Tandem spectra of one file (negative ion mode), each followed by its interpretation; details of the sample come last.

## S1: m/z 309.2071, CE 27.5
    59.0138=3
    96.9602=3
    97.0660=2
    121.1021=10 (C9H13-)
    125.0970=8 (C8H13O-)
    137.0971=5 (C9H13O-)
    171.1026=7 (C9H15O3-)
    185.1177=12 (C10H17O3-)
    197.1180=4
    211.1339=61 (C12H19O3-)
    212.1374=4
    291.1965=100 (C18H27O3-)
    292.2004=6
    309.2071=11 (C18H29O4- (precursor))
Best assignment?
Ion formula C18H29O4-; adduct and structure open. Class: Fatty Acyls. Estimated probability 1.00.

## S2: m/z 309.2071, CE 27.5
    97.0295=64 (C5H5O2-)
    119.0867=7 (C9H11-)
    137.0972=24 (C9H13O-)
    151.0404=17 (C8H7O3-)
    151.0765=24 (C9H11O2-)
    152.0845=31 (C9H12O2-•)
    171.1029=39 (C9H15O3-)
    209.1546=43 (C13H21O2-)
    221.1187=7 (C13H17O3-)
    239.1289=7 (C13H19O4-)
    252.1002=6
    265.1801=9
    291.1964=26 (C18H27O3-)
    309.2068=100 (C18H29O4- (precursor))
Identity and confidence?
Ion formula C18H29O4-; adduct and structure open. Estimated probability 1.00.

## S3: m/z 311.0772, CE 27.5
    75.0086=2 (C2H3O3-)
    89.0395=3 (C7H5-)
    117.0347=11 (C8H5O-)
    134.0374=100 (C8H6O2-•)
    135.0300=10 (C4H7O5-)
    135.0408=4
    149.0608=7 (C9H9O2-)
    193.0505=99 (C10H9O4-)
    194.0539=4
Identity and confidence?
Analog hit: feruloyl malate | COc1cc(C=CC(=O)OC(CC(=O)O)C(=O)O)ccc1O | [M-H]- | delta +2.0157 | +H2. Ion C14H15O8-, neutral C14H16O8. Likely change: two more hydrogens (a reduced form).

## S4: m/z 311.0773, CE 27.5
    59.0137=2
    73.0294=6 (C3H5O2-)
    75.0088=8 (C2H3O3-)
    87.0088=11
    117.0194=16 (C4H5O4-)
    117.0345=9 (C8H5O-)
    134.0374=82 (C8H6O2-•)
    135.0301=27 (C4H7O5-)
    149.0607=7 (C9H9O2-)
    161.0251=4
    163.0396=2
    178.0273=5
    193.0505=100 (C10H9O4-)
    194.0540=4
Identity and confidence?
Level 3: related to the [M-H]- ion of feruloyl malate, COc1cc(C=CC(=O)OC(CC(=O)O)C(=O)O)ccc1O, with +H2 (+2.0157 Da). Formula C14H16O8, [M-H]-. Reads as two more hydrogens (a reduced form).

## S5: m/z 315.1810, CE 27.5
    55.0187=7 (C3H3O-)
    57.0345=6 (C3H5O-)
    59.0138=54 (C2H3O2-)
    71.0138=100 (C3H3O2-)
    73.0294=25 (C3H5O2-)
    83.0138=10 (C4H3O2-)
    85.0295=47 (C4H5O2-)
    89.0244=23 (C3H5O3-)
    95.0139=9 (C5H3O2-)
    99.0087=13 (C4H3O3-)
    101.0244=49 (C4H5O3-)
    113.0245=35 (C5H5O3-)
    119.0350=7 (C4H7O4-)
    161.0453=21 (C6H9O5-)
What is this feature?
Ion C16H27O6-, likely [M-H]- of C16H28O6; structure open. Class: Prenol lipids. Estimated probability 0.98.
Ranked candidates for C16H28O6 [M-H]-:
CC1=CCC(C(C)(C)OC2OC(CO)C(O)C(O)C2O)CC1, p=5%
CC1(C)C2CCC1(C)C(OC1OC(CO)C(O)C(O)C1O)C2, p=4%
Perilloside C, C=C(C)C1CCC(COC2OC(CO)C(O)C(O)C2O)CC1, p=4%
Geranyl beta-D-glucopyranoside, CC(C)=CCCC(C)=CCOC1OC(CO)C(O)C(O)C1O, p=4%
other, p=83%

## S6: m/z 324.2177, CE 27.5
    111.0817=2
    125.0970=3
    128.1084=2
    130.0874=100 (C6H12NO2-)
    131.0909=3
    201.1132=8 (C10H17O4-)
    213.1131=5 (C11H17O4-)
    289.1803=2
    307.1909=4
    324.2177=46 (C18H30NO4- (precursor))
Which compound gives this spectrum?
Ion formula C18H30NO4-; adduct and structure open. Class: Carboxylic acids and derivatives. Estimated probability 0.99.

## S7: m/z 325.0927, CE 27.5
    71.0138=3
    101.0396=5 (C8H5-)
    117.0347=3
    119.0503=100 (C8H7O-)
    120.0537=4
    163.0402=5 (C9H7O3-)
    325.0922=3 (C15H17O8- (precursor))
Which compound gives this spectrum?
Ion C15H17O8-, likely [M-H]- of C15H18O8; structure open. Estimated probability 0.99.
Ranked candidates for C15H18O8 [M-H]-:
O=C(O)C(=Cc1ccccc1)OC1OC(CO)C(O)C(O)C1O, p=25%
C=C(C(=O)O)c1ccc(OC2OC(CO)C(O)C(O)C2O)cc1, p=3%
other, p=72%

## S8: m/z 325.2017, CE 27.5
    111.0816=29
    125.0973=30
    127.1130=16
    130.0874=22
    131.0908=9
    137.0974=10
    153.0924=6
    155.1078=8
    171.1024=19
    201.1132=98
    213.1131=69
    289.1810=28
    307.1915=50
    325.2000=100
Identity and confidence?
No annotation.

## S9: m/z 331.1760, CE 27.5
    59.0138=78 (C2H3O2-)
    71.0138=100 (C3H3O2-)
    73.0295=19 (C3H5O2-)
    75.0087=6 (C2H3O3-)
    83.0138=9 (C4H3O2-)
    85.0295=36 (C4H5O2-)
    89.0244=52 (C3H5O3-)
    95.0139=8 (C5H3O2-)
    99.0088=11 (C4H3O3-)
    101.0244=53 (C4H5O3-)
    113.0245=38 (C5H5O3-)
    119.0350=18 (C4H7O4-)
    161.0455=24 (C6H9O5-)
    183.1023=15 (C10H15O3-)
Identity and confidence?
Ion C16H27O7-, likely [M-H]- of C16H28O7; structure open. Class: Prenol lipids. Estimated probability 0.97.

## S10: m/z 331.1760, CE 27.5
    55.0188=6 (C3H3O-)
    59.0138=70 (C2H3O2-)
    71.0138=100 (C3H3O2-)
    73.0295=22 (C3H5O2-)
    83.0138=9 (C4H3O2-)
    85.0295=39 (C4H5O2-)
    89.0244=39 (C3H5O3-)
    95.0139=7 (C5H3O2-)
    99.0088=10 (C4H3O3-)
    101.0244=52 (C4H5O3-)
    113.0245=36 (C5H5O3-)
    119.0350=17 (C4H7O4-)
    159.0300=6 (C6H7O5-)
    161.0455=23 (C6H9O5-)
Annotation?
Ion C16H27O7-, likely [M-H]- of C16H28O7; structure open. Class: Prenol lipids. Estimated probability 0.98.

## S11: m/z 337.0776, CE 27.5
    59.0137=2 (C2H3O2-)
    68.9982=3 (C3HO2-)
    71.0139=3 (C3H3O2-)
    85.0294=5 (C4H5O2-)
    99.0088=5 (C4H3O3-)
    113.0244=5 (C5H5O3-)
    113.9958=17 (C4H2O4-•)
    115.0038=7 (C4H3O4-)
    127.0037=3 (C5H3O4-)
    129.0196=3 (C5H5O4-)
    157.0139=4 (C6H5O5-)
    174.0168=14 (C6H6O6-•)
    277.0562=19 (C10H13O9-)
    337.0774=100 (C12H17O11- (precursor))
Identity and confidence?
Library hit: ascorbyl glucoside; C12H18O11; [M-H]-; O=C1OC(C(O)CO)C(O)=C1OC1OC(CO)C(O)C(O)C1O. Isomers are not excluded. Compound class: Fatty Acyls.

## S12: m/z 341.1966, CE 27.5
    59.0137=29 (C2H3O2-)
    71.0137=19 (C3H3O2-)
    71.0502=42 (C4H7O-)
    81.0345=36 (C5H5O-)
    83.0502=23 (C5H7O-)
    89.0244=26 (C3H5O3-)
    99.0452=42 (C5H7O2-)
    151.0768=17 (C9H11O2-)
    171.1028=43 (C9H15O3-)
    193.1232=19 (C12H17O2-)
    235.1338=49 (C14H19O3-)
    253.1444=100 (C14H21O4-)
    287.1655=37 (C18H23O3-)
    305.1761=17 (C18H25O4-)
Best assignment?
Ion C18H29O6-, likely [M-H]- of C18H30O6; structure open. Estimated probability 0.99.

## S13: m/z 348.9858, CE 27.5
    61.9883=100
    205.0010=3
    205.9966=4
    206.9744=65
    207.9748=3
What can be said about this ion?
Unassigned.

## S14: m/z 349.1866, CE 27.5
    59.0138=100 (C2H3O2-)
    71.0138=82 (C3H3O2-)
    72.9930=5 (C2HO3-)
    73.0295=9 (C3H5O2-)
    85.0295=20 (C4H5O2-)
    89.0244=62 (C3H5O3-)
    95.0137=5 (C5H3O2-)
    101.0244=40 (C4H5O3-)
    113.0245=29 (C5H5O3-)
    119.0350=28 (C4H7O4-)
    161.0455=20 (C6H9O5-)
    179.0558=6 (C6H11O6-)
    187.1337=12 (C10H19O3-)
    349.1861=23 (C16H29O8- (precursor))
Identity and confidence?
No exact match. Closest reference: 2-(6-hydroxy-2,6-dimethylocta-2,7-dienoxy)-6-(hydroxymethyl)oxane-3,4,5-triol, C=CC(C)(O)CCC=C(C)COC1OC(CO)C(O)C(O)C1O ([M-H]- 331.1762), shifted by +18.0106 (+H2O). That gives C16H29O8-. Probably water added: a hydrated form, or a less dehydrated ion of the same compound; the site is not known.

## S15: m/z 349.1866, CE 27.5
    59.0138=100 (C2H3O2-)
    71.0138=90 (C3H3O2-)
    73.0295=16 (C3H5O2-)
    85.0295=30 (C4H5O2-)
    89.0244=58 (C3H5O3-)
    95.0140=8 (C5H3O2-)
    99.0087=8 (C4H3O3-)
    99.0452=11
    101.0244=48 (C4H5O3-)
    113.0245=40 (C5H5O3-)
    119.0350=25 (C4H7O4-)
    161.0456=28 (C6H9O5-)
    187.1340=16 (C10H19O3-)
    349.1862=29 (C16H29O8- (precursor))
What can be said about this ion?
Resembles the [M-H]- spectrum of 2-(6-hydroxy-2,6-dimethylocta-2,7-dienoxy)-6-(hydroxymethyl)oxane-3,4,5-triol (C=CC(C)(O)CCC=C(C)COC1OC(CO)C(O)C(O)C1O, m/z 331.1762); the precursor differs by +H2O. Ion formula C16H29O8-. Reads as water added: a hydrated form, or a less dehydrated ion of the same compound.

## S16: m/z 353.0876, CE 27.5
    85.0295=9 (C4H5O2-)
    93.0345=2 (C6H5O-)
    127.0403=2 (C6H7O3-)
    161.0247=2 (C9H5O3-)
    191.0560=100 (C7H11O6-)
    192.0596=4
Annotation?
[M-H]- of Chlorogenic Acid (C16H18O9); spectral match. O=C(C=Cc1ccc(O)c(O)c1)OC1CC(O)(C(=O)O)CC(O)C1O Could also be 1-Caffeoylquinic acid (O=C(C=Cc1ccc(O)c(O)c1)OC1(C(=O)O)CC(O)C(O)C(O)C1). (Organic oxygen compounds / Organooxygen compounds).

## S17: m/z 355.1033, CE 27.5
    59.0138=10 (C2H3O2-)
    71.0137=5 (C3H3O2-)
    89.0244=3
    132.0217=15
    134.0373=9
    160.0166=65
    161.0198=3
    175.0399=100 (C10H7O3-)
    176.0435=6
    191.0717=2
    193.0500=18 (C10H9O4-)
    217.0505=6 (C12H9O4-)
    235.0612=3
    355.1047=5 (C16H19O9- (precursor))
Annotation?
Ion C16H19O9-, likely [M-H]- of C16H20O9; structure open. Estimated probability 1.00.
Ranked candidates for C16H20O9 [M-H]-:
COc1cc(C=CC(=O)OC2C(O)OC(CO)C(O)C2O)ccc1O, p=47%
HY-N2723, COc1cc(C=CC(=O)OCC2OC(O)C(O)C(O)C2O)ccc1O, p=4%
Feruloyl Hexoside, COc1cc(C=CC(=O)OC2OC(CO)C(O)C(O)C2O)ccc1O, p=4%
other, p=45%

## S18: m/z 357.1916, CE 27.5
    59.0138=100 (C2H3O2-)
    71.0137=8 (C3H3O2-)
    85.0295=3
    101.0245=4
    113.0244=2
    161.0454=4
What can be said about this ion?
Ion C18H29O7-, likely [M-H]- of C18H30O7; structure open. Estimated probability 0.97.

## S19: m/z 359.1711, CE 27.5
    69.9916=3
    73.0294=2
    111.0815=2
    131.0351=2
    149.0455=12 (C5H9O5-)
    165.1285=28 (C11H17O-)
    183.1389=100 (C11H19O2-)
    184.1426=5
    209.1181=2
    227.1287=80 (C12H19O4-)
    228.1324=6
    359.1739=8 (C17H27O8- (precursor))
What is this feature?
Ion formula C17H27O8-; adduct and structure open. Estimated probability 0.97.

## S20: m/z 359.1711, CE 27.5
    57.0345=3
    69.0345=2
    111.0816=9 (C7H11O-)
    165.1284=100 (C11H17O-)
    166.1316=6
    181.1233=2
    191.1073=2
    209.1180=7 (C12H17O3-)
    227.1288=10 (C12H19O4-)
    241.1448=4 (C13H21O4-)
Best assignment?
Best ion formula, uncertain: C17H27O8-. Estimated probability 0.85.

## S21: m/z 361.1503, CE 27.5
    57.0345=8 (C3H5O-)
    59.0138=12 (C2H3O2-)
    69.0345=5 (C4H5O-)
    71.0138=14 (C3H3O2-)
    75.0087=41 (C2H3O3-)
    85.0295=14 (C4H5O2-)
    87.0088=13 (C3H3O3-)
    89.0244=5 (C3H5O3-)
    99.0086=6 (C4H3O3-)
    129.0195=16 (C5H5O4-)
    139.1129=8 (C9H15O-)
    177.0405=73 (C6H9O6-)
    183.1027=28 (C10H15O3-)
    361.1504=100 (C16H25O9- (precursor))
Annotation?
Ion formula C16H25O9-; adduct and structure open. Estimated probability 1.00.

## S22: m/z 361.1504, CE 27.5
    57.0344=21 (C3H5O-)
    59.0137=36 (C2H3O2-)
    69.0345=15 (C4H5O-)
    71.0138=42 (C3H3O2-)
    72.9931=21 (C2HO3-)
    75.0087=40 (C2H3O3-)
    85.0295=58 (C4H5O2-)
    89.0245=18 (C3H5O3-)
    99.0088=32 (C4H3O3-)
    129.0194=78 (C5H5O4-)
    139.1129=15 (C9H15O-)
    177.0403=100 (C6H9O6-)
    183.1025=58 (C10H15O3-)
    361.1501=100 (C16H25O9- (precursor))
Annotation?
Ion formula C16H25O9-; adduct and structure open. Estimated probability 1.00.

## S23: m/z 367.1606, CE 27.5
    59.0138=33 (C2H3O2-)
    71.0138=49 (C3H3O2-)
    73.0295=29 (C3H5O2-)
    83.0139=9 (C4H3O2-)
    85.0295=27 (C4H5O2-)
    89.0245=14 (C3H5O3-)
    93.0346=9 (C6H5O-)
    99.0088=10 (C4H3O3-)
    101.0244=52 (C4H5O3-)
    113.0245=21 (C5H5O3-)
    161.0455=20 (C6H9O5-)
    191.0560=30 (C7H11O6-)
    235.1185=100 (C10H19O6-)
    367.1604=82 (C15H27O10- (precursor))
Which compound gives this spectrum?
Ion C15H27O10-, likely [M-H]- of C15H28O10; structure open. Estimated probability 0.98.

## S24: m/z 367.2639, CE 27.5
    149.0972=82 (C10H13O-)
    150.1006=4
    205.1596=81 (C14H21O-)
    206.1630=6
    367.2639=100 (C25H35O2- (precursor))
Which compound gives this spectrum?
Ion C25H35O2-, likely [M-H]- of C25H36O2; structure open. Class: Benzene and substituted derivatives. Estimated probability 1.00.
Ranked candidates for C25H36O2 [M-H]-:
CC(C)(C)CC(C)(C)c1ccc(O)c(Cc2cc(C(C)(C)C)ccc2O)c1 (in silico), p=18%
CC(C)(C)c1cc(Cc2cccc(C(C)(C)C)c2O)c(O)c(C(C)(C)C)c1, p=4%
CC(C)(C)c1ccc(O)c(Cc2cc(C(C)(C)C)cc(C(C)(C)C)c2O)c1 (in silico), p=3%
other, p=75%

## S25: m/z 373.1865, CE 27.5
    59.0138=100 (C2H3O2-)
    71.0138=7 (C3H3O2-)
    85.0295=2
    89.0245=3
    101.0244=3
    113.0244=3
    161.0452=3
    331.1751=2
Best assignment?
Ion C18H29O8-, likely [M-H]- of C18H30O8; structure open. Estimated probability 0.96.

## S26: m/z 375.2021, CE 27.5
    59.0138=53 (C2H3O2-)
    71.0138=28 (C3H3O2-)
    75.0087=4 (C2H3O3-)
    85.0295=7 (C4H5O2-)
    89.0244=23 (C3H5O3-)
    101.0244=16 (C4H5O3-)
    113.0244=10 (C5H5O3-)
    119.0349=8 (C4H7O4-)
    165.0403=4 (C5H9O6-)
    183.1388=13 (C11H19O2-)
    195.1388=11 (C12H19O2-)
    213.1490=4
    227.1287=8 (C12H19O4-)
    375.2022=100 (C18H31O8- (precursor))
Which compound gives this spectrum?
Ion C18H31O8-, likely [M-H]- of C18H32O8; structure open. Estimated probability 0.98.
Ranked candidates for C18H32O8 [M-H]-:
O=C(O)CCCCCCCC=CCCOC1OC(CO)C(O)C(O)C1O, p=25%
other, p=75%

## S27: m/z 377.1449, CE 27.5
    59.0138=14 (C2H3O2-)
    71.0137=16 (C3H3O2-)
    75.0087=27 (C2H3O3-)
    85.0294=18 (C4H5O2-)
    87.0087=15 (C3H3O3-)
    129.0193=14 (C5H5O4-)
    149.0244=11 (C8H5O3-)
    150.0321=14 (C8H6O3-•)
    155.1077=53 (C9H15O2-)
    165.0554=15 (C9H9O3-)
    177.0403=80 (C6H9O6-)
    199.0975=28 (C10H15O4-)
    359.1350=15 (C16H23O9-)
    377.1449=100 (C16H25O10- (precursor))
What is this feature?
Ion formula C16H25O10-; adduct and structure open. Estimated probability 1.00.

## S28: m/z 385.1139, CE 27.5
    59.0138=7 (C2H3O2-)
    71.0138=6 (C3H3O2-)
    85.0295=13 (C4H5O2-)
    87.0087=5 (C3H3O3-)
    115.0037=8 (C4H3O4-)
    161.0243=12 (C9H5O3-)
    163.0398=7 (C9H7O3-)
    174.0167=59 (C6H6O6-•)
    175.0242=7 (C6H7O6-)
    190.0271=8 (C10H6O4-•)
    205.0503=11 (C11H9O4-)
    295.0817=8
    325.0925=14 (C15H17O8-)
    385.1137=100 (C17H21O10- (precursor))
Identity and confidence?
Ion formula C17H21O10-; adduct and structure open. Estimated probability 0.95.

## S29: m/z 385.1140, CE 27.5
    59.0138=27 (C2H3O2-)
    61.9883=14
    71.0138=28 (C3H3O2-)
    75.0087=21 (C2H3O3-)
    85.0294=30 (C4H5O2-)
    87.0087=11 (C3H3O3-)
    89.0245=9 (C3H5O3-)
    91.0553=21 (C7H7-)
    99.0088=11 (C4H3O3-)
    113.0245=38 (C5H5O3-)
    135.0453=13 (C8H7O2-)
    249.0614=39 (C9H13O8-)
    267.0719=100 (C9H15O9-)
    385.1136=40 (C17H21O10- (precursor))
Best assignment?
Ion formula C17H21O10-; adduct and structure open. Class: Organooxygen compounds. Estimated probability 1.00.

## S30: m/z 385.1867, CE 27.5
    59.0138=100 (C2H3O2-)
    71.0138=66 (C3H3O2-)
    72.9931=5 (C2HO3-)
    85.0295=13 (C4H5O2-)
    89.0245=81 (C3H5O3-)
    95.0140=5 (C5H3O2-)
    101.0244=36 (C4H5O3-)
    113.0245=27 (C5H5O3-)
    119.0350=34 (C4H7O4-)
    143.0349=5 (C6H7O4-)
    153.0921=12 (C9H13O2-)
    161.0458=7 (C6H9O5-)
    179.0562=11 (C6H11O6-)
    205.1234=15 (C13H17O2-)
Best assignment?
Ion C19H29O8-, likely [M-H]- of C19H30O8; structure open. Estimated probability 0.99.

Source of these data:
Species named by the depositors: Rosa multiflora
Mass spectrometer: Q Exactive
Project: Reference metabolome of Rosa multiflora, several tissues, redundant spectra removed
